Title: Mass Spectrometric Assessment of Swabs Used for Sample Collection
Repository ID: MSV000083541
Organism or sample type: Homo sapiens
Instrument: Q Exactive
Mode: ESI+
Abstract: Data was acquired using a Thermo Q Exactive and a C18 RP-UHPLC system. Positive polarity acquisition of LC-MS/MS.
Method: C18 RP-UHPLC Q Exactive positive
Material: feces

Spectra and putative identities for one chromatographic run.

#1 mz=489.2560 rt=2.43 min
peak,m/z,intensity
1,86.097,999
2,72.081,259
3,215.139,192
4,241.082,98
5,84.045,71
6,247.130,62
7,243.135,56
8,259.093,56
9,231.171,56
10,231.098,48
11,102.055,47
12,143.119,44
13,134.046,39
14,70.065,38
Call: The ion is C21H37N4O9+. Likely class: Polypeptides. Confidence 1.00.
Assigned peaks: 259.093 = C10H15N2O6+ | 247.130 = C10H19N2O5+ | 243.135 = C11H19N2O4+ | 241.082 = C10H13N2O5+ | 231.171 = C11H23N2O3+ | 231.098 = C9H15N2O5+ | 215.139 = C10H19N2O3+ | 143.119 = C7H15N2O+ | 102.055 = C4H8NO2+ | 86.097 = C5H12N+ | 84.045 = C4H6NO+ | 72.081 = C4H10N+

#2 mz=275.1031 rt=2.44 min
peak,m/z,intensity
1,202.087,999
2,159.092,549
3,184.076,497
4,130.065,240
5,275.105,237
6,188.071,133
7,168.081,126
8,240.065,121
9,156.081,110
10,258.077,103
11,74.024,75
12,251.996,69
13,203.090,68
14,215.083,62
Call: Ion C14H15N2O4+; neutral C14H14N2O4, RDBE 9; structure open.
Assigned peaks: 275.105 = C14H15N2O4+ (precursor) | 258.077 = C14H12NO4+ (loss of NH3) | 240.065 = C14H10NO3+ (loss of H2O + NH3) | 202.087 = C12H12NO2+ (loss of C2H3NO2) | 188.071 = C11H10NO2+ (loss of C3H5NO2) | 184.076 = C12H10NO+ (loss of C2H5NO3) | 168.081 = C12H10N+ | 159.092 = C10H11N2+ | 156.081 = C11H10N+ | 130.065 = C9H8N+ | 74.024 = C2H4NO2+

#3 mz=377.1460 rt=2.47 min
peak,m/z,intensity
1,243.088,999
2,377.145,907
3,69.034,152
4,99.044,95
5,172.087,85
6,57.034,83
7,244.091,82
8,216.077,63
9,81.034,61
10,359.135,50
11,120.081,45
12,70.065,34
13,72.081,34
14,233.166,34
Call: C17H20N4O6, seen as [M+H]+. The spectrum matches Riboflavin, Cc1cc2nc3c(O)nc(=O)nc-3n(CC(O)C(O)C(O)CO)c2cc1C (MSI level 2). Isomers are not excluded. (Organoheterocyclic compounds / Pteridines and derivatives).
Assigned peaks: 377.145 = C17H21N4O6+ (precursor) | 359.135 = C17H19N4O5+ (loss of H2O) | 243.088 = C12H11N4O2+ (*n1c2nc(=O)nc(O)c-2nc2cc(C)c(C)cc21) | 216.077 = C11H10N3O2+ | 172.087 = C10H10N3+ | 99.044 = C5H7O2+ | 81.034 = C5H5O+ | 69.034 = C4H5O+ | 57.034 = C3H5O+

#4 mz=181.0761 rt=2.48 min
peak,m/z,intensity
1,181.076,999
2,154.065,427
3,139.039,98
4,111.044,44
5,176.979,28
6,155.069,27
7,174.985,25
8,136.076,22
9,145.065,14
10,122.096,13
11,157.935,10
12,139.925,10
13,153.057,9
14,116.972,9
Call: The ion is C12H9N2+. Confidence 0.94.
Chance of each structure for C12H8N2 [M+H]+: Phenazine, c1ccc2nc3ccccc3nc2c1, p=37% | 1,10-Phenanthroline, c1cnc2c(c1)ccc1cccnc12, p=13% | something else, p=50%
Assigned peaks: 181.076 = C12H9N2+ (precursor) | 154.065 = C11H8N+ (loss of HCN)

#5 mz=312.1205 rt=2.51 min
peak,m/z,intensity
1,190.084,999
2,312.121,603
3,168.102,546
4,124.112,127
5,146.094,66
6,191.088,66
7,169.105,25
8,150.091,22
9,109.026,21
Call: Best structure, with high confidence: Benzoylecgonine, CN1C2CCC1C(C(=O)O)C(OC(=O)c1ccccc1)C2 (C16H19NO4, [M+Na]+). Likely class: Benzene and substituted derivatives. Confidence 0.93.
Chance of each structure for C16H19NO4 [M+Na]+: Benzoylecgonine, CN1C2CCC1C(C(=O)O)C(OC(=O)c1ccccc1)C2, p=93% | something else, p=7%
Assigned peaks: 312.121 = C16H19NNaO4+ (precursor) | 190.084 = C9H13NNaO2+ | 168.102 = C9H14NO2+ (*C1CC2CCC(C1C(=O)O)N2C) | 146.094 = C8H13NNa+ | 124.112 = C8H14N+

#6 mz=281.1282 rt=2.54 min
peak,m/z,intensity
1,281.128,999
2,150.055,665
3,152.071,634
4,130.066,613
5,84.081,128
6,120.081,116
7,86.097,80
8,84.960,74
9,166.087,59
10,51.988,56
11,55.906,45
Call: The ion is C17H17N2O2+. Confidence 0.99.
Assigned peaks: 281.128 = C17H17N2O2+ (precursor) | 166.087 = C9H12NO2+ | 152.071 = C8H10NO2+ | 150.055 = C8H8NO2+ | 130.066 = C9H8N+ | 120.081 = C8H10N+ | 84.081 = C5H10N+

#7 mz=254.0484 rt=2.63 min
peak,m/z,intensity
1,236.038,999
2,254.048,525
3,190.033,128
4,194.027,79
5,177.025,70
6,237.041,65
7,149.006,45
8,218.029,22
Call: Ion C11H12NO4S+, likely [M+H]+ of C11H11NO4S; structure open. Confidence 0.74.
Assigned peaks: 254.048 = C11H12NO4S+ (precursor) | 236.038 = C11H10NO3S+ (loss of H2O) | 194.027 = C9H8NO2S+ (loss of C2H4O2) | 190.033 = C10H8NOS+ (loss of CH2O2 + H2O) | 149.006 = C8H5OS+

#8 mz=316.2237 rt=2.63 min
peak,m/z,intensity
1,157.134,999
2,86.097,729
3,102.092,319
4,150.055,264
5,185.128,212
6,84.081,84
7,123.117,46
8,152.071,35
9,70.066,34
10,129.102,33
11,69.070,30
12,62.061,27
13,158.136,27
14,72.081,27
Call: Ion C15H30N3O4+, likely [M+H]+ of C15H29N3O4; structure open. Confidence 0.96.
Chance of each structure for C15H29N3O4 [M+H]+: Ala-Ile-Ile, CCC(C)C(NC(=O)C(NC(=O)C(C)N)C(C)CC)C(=O)O, p=8% | Ala-Ile-Leu, CCC(C)C(NC(=O)C(C)N)C(=O)NC(CC(C)C)C(=O)O, p=6% | Ala-Leu-Ile, CCC(C)C(NC(=O)C(CC(C)C)NC(=O)C(C)N)C(=O)O, p=5% | Ala-Leu-Leu, CC(C)CC(NC(=O)C(CC(C)C)NC(=O)C(C)N)C(=O)O, p=3% | something else, p=78%
Assigned peaks: 185.128 = C9H17N2O2+ | 157.134 = C8H17N2O+ | 150.055 = C8H8NO2+ | 123.117 = C9H15+ | 102.092 = C5H12NO+ | 86.097 = C5H12N+ | 84.081 = C5H10N+

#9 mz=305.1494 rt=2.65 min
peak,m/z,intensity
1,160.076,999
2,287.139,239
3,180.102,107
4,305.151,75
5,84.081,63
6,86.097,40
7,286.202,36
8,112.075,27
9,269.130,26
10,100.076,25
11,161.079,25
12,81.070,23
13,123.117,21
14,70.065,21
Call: Ion C16H21N2O4+, likely [M+H]+ of C16H20N2O4; structure open. Likely class: Indoles and derivatives. Confidence 0.96.
Chance of each structure for C16H20N2O4 [M+H]+: O=C(O)CCCCC(=O)NCCc1c[nH]c2ccc(O)cc12 (in silico), p=20% | something else, p=80%
Assigned peaks: 305.151 = C16H21N2O4+ (precursor) | 287.139 = C16H19N2O3+ (loss of H2O) | 180.102 = C10H14NO2+ | 160.076 = C10H10NO+ | 84.081 = C5H10N+

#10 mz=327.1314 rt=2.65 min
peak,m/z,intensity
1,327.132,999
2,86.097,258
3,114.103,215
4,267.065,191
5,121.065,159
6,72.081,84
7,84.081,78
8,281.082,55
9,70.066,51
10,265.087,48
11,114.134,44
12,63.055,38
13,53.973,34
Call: Ion C16H20N2NaO4+, likely [M+Na]+ of C16H20N2O4; structure open. Another ion of the same compound would help confirm this. Confidence 0.93.
Assigned peaks: 327.132 = C16H20N2NaO4+ (precursor) | 121.065 = C8H9O+ | 86.097 = C5H12N+ | 84.081 = C5H10N+ | 72.081 = C4H10N+ | 70.066 = C4H8N+

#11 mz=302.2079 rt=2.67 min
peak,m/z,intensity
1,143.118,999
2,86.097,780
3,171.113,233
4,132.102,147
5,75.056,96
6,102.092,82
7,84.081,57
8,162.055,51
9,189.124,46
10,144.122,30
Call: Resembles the [M+H]+ spectrum of ValylIsoleucine (CCC(C)C(NC(=O)C(N)C(C)C)C(=O)O, m/z 231.1703); the precursor differs by +C3H5NO. That gives C14H27N3O4 ([M+H]+). The scaffold is a hypothesis.
Assigned peaks: 143.118 = C7H15N2O+ | 132.102 = C6H14NO2+ | 86.097 = C5H12N+ | 84.081 = C5H10N+

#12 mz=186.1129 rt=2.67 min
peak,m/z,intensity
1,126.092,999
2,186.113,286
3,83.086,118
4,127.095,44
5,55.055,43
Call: The ion is C9H16NO3+. Confidence 0.99.
Assigned peaks: 186.113 = C9H16NO3+ (precursor) | 126.092 = C7H12NO+ (loss of C2H4O2) | 83.086 = C6H11+ | 55.055 = C4H7+
